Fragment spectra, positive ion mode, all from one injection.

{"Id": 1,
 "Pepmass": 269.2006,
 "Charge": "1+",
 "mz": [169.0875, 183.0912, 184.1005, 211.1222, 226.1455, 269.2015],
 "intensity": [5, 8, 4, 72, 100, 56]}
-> Ion C18H25N2+, likely [M+H]+ of C18H24N2; structure open. (p = 0.98). Eluted at 63 s.
Peak assignments: 183.0912 C12H11N2+ loss of C6H14; 211.1222 C14H15N2+ loss of C4H10; 226.1455 C15H18N2+•; 269.2015 C18H25N2+ precursor
Ranked candidates for C18H24N2 [M+H]+: 4-N-phenyl-1-N,4-N-di(propan-2-yl)benzene-1,4-diamine, CC(C)Nc1ccc(N(c2ccccc2)C(C)C)cc1: 0.22; N-propan-2-yl-4-[4-(propan-2-ylamino)phenyl]aniline, CC(C)Nc1ccc(-c2ccc(NC(C)C)cc2)cc1: 0.03; something else: 0.75

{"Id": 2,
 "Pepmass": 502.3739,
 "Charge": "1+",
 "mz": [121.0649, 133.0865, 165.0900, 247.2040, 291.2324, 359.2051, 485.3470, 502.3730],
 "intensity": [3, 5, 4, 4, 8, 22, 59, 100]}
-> Ion C27H52NO7+, likely [M+NH4]+ of C27H48O7; structure open. Class: Benzene and substituted derivatives. (p = 0.90). Eluted at 90 s.
Peak assignments: 121.0649 C8H9O+; 165.0900 C10H13O2+; 247.2040 C17H27O+; 359.2051 C18H31O7+; 485.3470 C27H49O7+ loss of NH3; 502.3730 C27H52NO7+ precursor
Ranked candidates for C27H48O7 [M+NH4]+: CCCCCCC(C)(C)c1ccc(OCCOCCOCCOCCOCCOCCO)cc1: 0.13; CCCCCCCCCc1ccc(OCCOCCOCCOCCOCCOCCO)cc1: 0.12; something else: 0.75

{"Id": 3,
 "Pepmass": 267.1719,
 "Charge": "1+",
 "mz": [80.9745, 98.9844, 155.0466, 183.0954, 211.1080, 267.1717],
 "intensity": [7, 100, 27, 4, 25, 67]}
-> Tributyl phosphate, CCCCOP(=O)(OCCCC)OCCCC; C12H27O4P, [M+H]+. No standard was run. Class: Organic phosphoric acids and derivatives. (p = 0.92). Eluted at 66 s.
Peak assignments: 80.9745 H2O3P+; 98.9844 H4O4P+; 155.0466 C4H12O4P+; 211.1080 C8H20O4P+ (piece *OP(=O)(OCCCC)OCCCC); 267.1717 C12H28O4P+ precursor
Ranked candidates for C12H27O4P [M+H]+: Tributyl phosphate, CCCCOP(=O)(OCCCC)OCCCC: 0.92; something else: 0.08

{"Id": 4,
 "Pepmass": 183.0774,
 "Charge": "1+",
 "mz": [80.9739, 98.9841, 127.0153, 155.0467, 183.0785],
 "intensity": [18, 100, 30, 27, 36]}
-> Triethyl phosphate, CCOP(=O)(OCC)OCC; C6H15O4P, [M+H]+. No standard was run. Class: Organic phosphoric acids and derivatives. (p = 0.97). Eluted at 30 s.
Peak assignments: 80.9739 H2O3P+; 98.9841 H4O4P+ loss of C6H12; 127.0153 C2H8O4P+ loss of C4H8; 155.0467 C4H12O4P+ loss of C2H4; 183.0785 C6H16O4P+ precursor
Ranked candidates for C6H15O4P [M+H]+: Triethyl phosphate, CCOP(=O)(OCC)OCC: 0.97; something else: 0.03

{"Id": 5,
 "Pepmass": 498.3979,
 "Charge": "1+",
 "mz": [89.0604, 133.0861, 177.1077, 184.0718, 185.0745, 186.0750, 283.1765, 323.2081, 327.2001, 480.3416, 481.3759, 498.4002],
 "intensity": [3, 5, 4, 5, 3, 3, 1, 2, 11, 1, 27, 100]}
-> Ion C25H56NO8+, likely [M+NH4]+ of C25H52O8; structure open. Class: Organooxygen compounds. (p = 0.93). Eluted at 85 s.
Peak assignments: 89.0604 C4H9O2+; 133.0861 C6H13O3+; 184.0718 C9H12O4+•; 186.0750 C8H12NO4+; 283.1765 C12H27O7+; 327.2001 C14H31O8+; 481.3759 C25H53O8+ loss of NH3; 498.4002 C25H56NO8+ precursor
Ranked candidates for C25H52O8 [M+NH4]+: CCCCCCCCCCCOCCOCCOCCOCCOCCOCCOCCO: 0.30; CCCCCCCCCC(C)OCCOCCOCCOCCOCCOCCOCCO (in silico): 0.06; something else: 0.64

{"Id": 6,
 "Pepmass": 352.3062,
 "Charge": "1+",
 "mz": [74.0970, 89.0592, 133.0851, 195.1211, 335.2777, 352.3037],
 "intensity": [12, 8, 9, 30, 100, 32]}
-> Ion C18H42NO5+, likely [M+NH4]+ of C18H38O5; structure open. (p = 0.92). Eluted at 72 s.
Peak assignments: 335.2777 C18H39O5+ loss of NH3; 352.3037 C18H42NO5+ precursor
Ranked candidates for C18H38O5 [M+NH4]+: 2-[2-[2-(2-decoxyethoxy)ethoxy]ethoxy]ethanol, CCCCCCCCCCOCCOCCOCCOCCO: 0.49; 2-[2-[2-[2-(8-methylnonoxy)ethoxy]ethoxy]ethoxy]ethanol, CC(C)CCCCCCCOCCOCCOCCOCCO: 0.04; something else: 0.47

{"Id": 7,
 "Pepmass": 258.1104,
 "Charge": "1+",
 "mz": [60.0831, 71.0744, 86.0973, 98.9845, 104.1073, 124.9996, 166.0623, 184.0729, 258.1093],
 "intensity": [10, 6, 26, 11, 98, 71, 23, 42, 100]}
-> [M+H]+ of Glycero-3-phosphocholine (C8H20NO6P); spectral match. C(COP(=O)([O-])OCC(O)CO)[N+](C)(C)C Stereochemistry is not determined. Eluted at 22 s.
Peak assignments: 86.0973 C5H12N+; 98.9845 H4O4P+; 104.1073 C5H14NO+ choline; 124.9996 C2H6O4P+; 166.0623 C5H13NO3P+ (piece *P(=O)([O-])OCC[N+](C)(C)C); 184.0729 C5H15NO4P+ phosphocholine head group; 258.1093 C8H21NO6P+ precursor

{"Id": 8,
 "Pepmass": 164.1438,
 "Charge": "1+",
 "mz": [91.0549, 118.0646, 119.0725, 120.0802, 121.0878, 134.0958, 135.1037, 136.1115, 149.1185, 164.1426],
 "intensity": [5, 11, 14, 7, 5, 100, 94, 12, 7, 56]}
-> Ion C11H18N+, likely [M+H]+ of C11H17N; structure open. Class: Pyridines and derivatives. (p = 0.96). Eluted at 22 s.
Peak assignments: 91.0549 C7H7+ loss of C4H11N; 120.0802 C8H10N+ loss of C3H8; 134.0958 C9H12N+ loss of C2H6; 135.1037 C9H13N+•; 136.1115 C9H14N+ loss of C2H4; 164.1426 C11H18N+ precursor

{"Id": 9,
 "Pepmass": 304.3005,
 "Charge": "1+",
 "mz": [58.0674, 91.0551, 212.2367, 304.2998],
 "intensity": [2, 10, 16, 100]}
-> Benzododecinium, CCCCCCCCCCCC[N+](C)(C)Cc1ccccc1 or a close isomer (C21H38N, [M]+). Class: Benzene and substituted derivatives. (p = 0.95). Eluted at 46 s.
Peak assignments: 91.0551 C7H7+; 212.2367 C14H30N+ loss of C7H8; 304.2998 C21H38N+ precursor
Ranked candidates for C21H38N [M]+: Benzododecinium, CCCCCCCCCCCC[N+](C)(C)Cc1ccccc1: 0.95; something else: 0.05

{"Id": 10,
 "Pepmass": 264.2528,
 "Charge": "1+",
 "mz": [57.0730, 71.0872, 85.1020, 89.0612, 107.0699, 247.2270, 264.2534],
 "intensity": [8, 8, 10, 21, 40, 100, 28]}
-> Ion C14H34NO3+, likely [M+NH4]+ of C14H30O3; structure open. (p = 0.93). Eluted at 76 s.
Peak assignments: 85.1020 C6H13+; 107.0699 C4H11O3+; 247.2270 C14H31O3+ loss of NH3; 264.2534 C14H34NO3+ precursor
Ranked candidates for C14H30O3 [M+NH4]+: 2-(2-decoxyethoxy)ethanol, CCCCCCCCCCOCCOCCO: 0.42; 2-[2-(8-methylnonoxy)ethoxy]ethanol, CC(C)CCCCCCCOCCOCCO: 0.05; 2-[2-(3-methylnonoxy)ethoxy]ethanol, CCCCCCC(C)CCOCCOCCO: 0.04; 2-[2-(7-methylnonoxy)ethoxy]ethanol, CCC(C)CCCCCCOCCOCCO: 0.03; something else: 0.46

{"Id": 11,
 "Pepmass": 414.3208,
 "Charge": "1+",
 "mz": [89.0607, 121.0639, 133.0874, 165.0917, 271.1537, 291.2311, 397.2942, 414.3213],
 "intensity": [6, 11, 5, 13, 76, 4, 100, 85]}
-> Ion formula C23H44NO5+; adduct and structure open. (p = 1.00). Eluted at 97 s.
Peak assignments: 121.0639 C8H9O+; 165.0917 C10H13O2+; 271.1537 C14H23O5+; 397.2942 C23H41O5+ loss of NH3; 414.3213 C23H44NO5+ precursor

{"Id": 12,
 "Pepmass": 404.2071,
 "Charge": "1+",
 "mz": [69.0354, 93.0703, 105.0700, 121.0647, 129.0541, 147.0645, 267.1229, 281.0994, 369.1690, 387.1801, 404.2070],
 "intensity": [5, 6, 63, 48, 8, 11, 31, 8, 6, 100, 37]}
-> Ion C22H30NO6+, likely [M+NH4]+ of C22H26O6; structure open. (p = 0.99). Eluted at 32 s.
Peak assignments: 93.0703 C7H9+; 105.0700 C8H9+; 121.0647 C8H9O+; 129.0541 C6H9O3+; 147.0645 C6H11O4+; 267.1229 C14H19O5+; 369.1690 C22H25O5+ loss of H2O + NH3; 387.1801 C22H27O6+ loss of NH3; 404.2070 C22H30NO6+ precursor
Ranked candidates for C22H26O6 [M+NH4]+: Cc1ccc(C2OC3COC(c4ccc(C)cc4)OC3C(C(O)CO)O2)cc1: 0.47; Cc1cccc(C2OC3COC(c4cccc(C)c4)OC3C(C(O)CO)O2)c1: 0.06; Cc1ccccc1C1OC2COC(c3ccccc3C)OC2C(C(O)CO)O1: 0.05; Cc1ccc(C2OCC(C3OC(c4ccc(C)cc4)OC3C(O)CO)O2)cc1: 0.04; something else: 0.38

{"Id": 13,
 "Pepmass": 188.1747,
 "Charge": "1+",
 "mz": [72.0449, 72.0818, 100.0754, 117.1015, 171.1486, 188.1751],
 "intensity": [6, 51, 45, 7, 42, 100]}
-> C9H21N3O, seen as [M+H]+. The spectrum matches N1-Acetylspermidine, O=C(C)NCCCNCCCCN (MSI level 2). Eluted at 30 s.
Peak assignments: 72.0449 C3H6NO+; 72.0818 C4H10N+ (piece *CCCCN); 100.0754 C5H10NO+ (piece *CCCNC(C)=O); 117.1015 C5H13N2O+ (piece *NCCCNC(C)=O); 171.1486 C9H19N2O+ loss of NH3; 188.1751 C9H22N3O+ precursor

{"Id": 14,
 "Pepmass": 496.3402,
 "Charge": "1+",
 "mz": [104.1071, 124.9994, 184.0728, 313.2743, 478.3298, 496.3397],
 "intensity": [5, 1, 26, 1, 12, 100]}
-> lysophosphatidylcholine; LPC 16:0; C24H50NO7P; [M+H]+. The spectrum gives chain length, not branching or attachment site. Eluted at 95 s.
Peak assignments: 104.1071 C5H14NO+; 124.9994 C2H6O4P+; 184.0728 C5H15NO4P+; 313.2743 C19H37O3+; 478.3298 C24H49NO6P+ loss of H2O; 496.3397 C24H51NO7P+ precursor

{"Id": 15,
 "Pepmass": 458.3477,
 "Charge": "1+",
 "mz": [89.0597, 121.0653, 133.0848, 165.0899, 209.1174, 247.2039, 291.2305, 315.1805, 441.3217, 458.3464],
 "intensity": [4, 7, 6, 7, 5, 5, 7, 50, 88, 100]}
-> Ion C25H48NO6+, likely [M+NH4]+ of C25H44O6; structure open. Class: Benzene and substituted derivatives. (p = 0.99). Eluted at 89 s.
Peak assignments: 121.0653 C8H9O+; 165.0899 C10H13O2+; 209.1174 C12H17O3+; 247.2039 C17H27O+; 315.1805 C16H27O6+; 441.3217 C25H45O6+ loss of NH3; 458.3464 C25H48NO6+ precursor
Ranked candidates for C25H44O6 [M+NH4]+: CCCCCCC(C)(C)c1ccc(OCCOCCOCCOCCOCCO)cc1: 0.50; CCCCCCCCCc1ccc(OCCOCCOCCOCCOCCO)cc1: 0.06; CCC(C)CCC(CC)c1ccc(OCCOCCOCCOCCOCCO)cc1: 0.04; CCCCCC(C)(CC)c1ccc(OCCOCCOCCOCCOCCO)cc1: 0.04; something else: 0.36

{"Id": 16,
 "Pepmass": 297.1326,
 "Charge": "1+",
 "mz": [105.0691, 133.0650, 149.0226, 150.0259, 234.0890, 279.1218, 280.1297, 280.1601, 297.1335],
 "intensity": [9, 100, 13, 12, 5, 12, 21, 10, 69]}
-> Ion C15H21O6+, likely [M+H]+ of C15H20O6; structure open. Class: Benzene and substituted derivatives. (p = 0.92). Eluted at 35 s.
Peak assignments: 105.0691 C8H9+; 133.0650 C9H9O+; 149.0226 C8H5O3+; 279.1218 C15H19O5+ loss of H2O; 280.1297 C15H20O5+•; 297.1335 C15H21O6+ precursor

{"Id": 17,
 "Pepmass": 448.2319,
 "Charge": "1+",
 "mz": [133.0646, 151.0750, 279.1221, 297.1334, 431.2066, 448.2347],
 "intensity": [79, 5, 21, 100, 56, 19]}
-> Ion C24H34NO7+, likely [M+NH4]+ of C24H30O7; structure open. (p = 0.97). Eluted at 39 s.
Peak assignments: 133.0646 C9H9O+; 151.0750 C9H11O2+; 279.1221 C15H19O5+; 297.1334 C15H21O6+; 431.2066 C24H31O7+ loss of NH3; 448.2347 C24H34NO7+ precursor

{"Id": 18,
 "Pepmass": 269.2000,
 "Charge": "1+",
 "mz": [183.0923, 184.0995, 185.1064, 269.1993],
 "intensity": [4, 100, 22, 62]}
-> Ion formula C18H25N2+; adduct and structure open. Class: Organonitrogen compounds. (p = 1.00). Eluted at 84 s.
Peak assignments: 183.0923 C12H11N2+ loss of C6H14; 184.0995 C12H12N2+•; 185.1064 C12H13N2+ loss of C6H12; 269.1993 C18H25N2+ precursor

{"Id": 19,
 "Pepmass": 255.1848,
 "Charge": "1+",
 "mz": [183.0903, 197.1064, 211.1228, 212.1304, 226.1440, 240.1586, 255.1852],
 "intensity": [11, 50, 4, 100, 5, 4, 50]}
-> Formula only (level 4): C17H22N2, [M+H]+. Eluted at 71 s.
Peak assignments: 183.0903 C12H11N2+ loss of C5H12; 197.1064 C13H13N2+ loss of C4H10; 211.1228 C14H15N2+ loss of C3H8; 212.1304 C14H16N2+•; 255.1852 C17H23N2+ precursor

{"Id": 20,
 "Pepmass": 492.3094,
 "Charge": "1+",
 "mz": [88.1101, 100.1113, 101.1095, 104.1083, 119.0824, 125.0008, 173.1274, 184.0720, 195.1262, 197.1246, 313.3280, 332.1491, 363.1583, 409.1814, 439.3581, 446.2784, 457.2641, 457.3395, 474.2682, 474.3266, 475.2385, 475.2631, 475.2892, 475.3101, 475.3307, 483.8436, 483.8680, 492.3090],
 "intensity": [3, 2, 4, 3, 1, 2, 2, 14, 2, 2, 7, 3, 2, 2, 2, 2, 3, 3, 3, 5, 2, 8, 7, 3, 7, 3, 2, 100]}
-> LPC 16:2, C24H46NO7P, [M+H]+; lysophosphatidylcholine by its class-specific fragments. Eluted at 64 s.
Peak assignments: 100.1113 C6H14N+; 125.0008 C2H6O4P+; 184.0720 C5H15NO4P+; 195.1262 C11H17NO2+•; 363.1583 C16H28O7P+; 492.3090 C24H47NO7P+ precursor

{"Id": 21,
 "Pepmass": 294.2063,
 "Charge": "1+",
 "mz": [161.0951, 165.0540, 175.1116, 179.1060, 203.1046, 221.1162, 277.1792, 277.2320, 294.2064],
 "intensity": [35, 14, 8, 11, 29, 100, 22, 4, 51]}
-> Ion formula C17H28NO3+; adduct and structure open. (p = 1.00). Eluted at 56 s.
Peak assignments: 161.0951 C11H13O+; 165.0540 C9H9O3+; 175.1116 C12H15O+; 179.1060 C11H15O2+; 221.1162 C13H17O3+ loss of C4H11N; 277.1792 C17H25O3+ loss of NH3; 294.2064 C17H28NO3+ precursor

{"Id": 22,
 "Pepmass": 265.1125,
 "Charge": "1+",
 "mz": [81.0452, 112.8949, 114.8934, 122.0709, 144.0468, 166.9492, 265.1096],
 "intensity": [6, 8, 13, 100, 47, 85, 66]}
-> Ion formula C12H17N4OS+; adduct and structure open. (p = 1.00). Eluted at 23 s.
Peak assignments: 81.0452 C4H5N2+; 122.0709 C6H8N3+; 144.0468 C6H10NOS+; 265.1096 C12H17N4OS+ precursor

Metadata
Organism: Homo sapiens
Sample metadata: medium: delipidated serum DMEM; treatment: oleic acid 200 uM; time: 24 h; genotype: PPP1R3B knockdown (shRNA 2640); material: cultured hepatoma cells; method: positive mode QTOF lipidomics; strain: HuH-7 Lok
Dataset: Metabolomics Workbench ST000678 - GNPS - Functional genomics study on Non Alcoholic fatty liver disease (NAFLD)
Keywords: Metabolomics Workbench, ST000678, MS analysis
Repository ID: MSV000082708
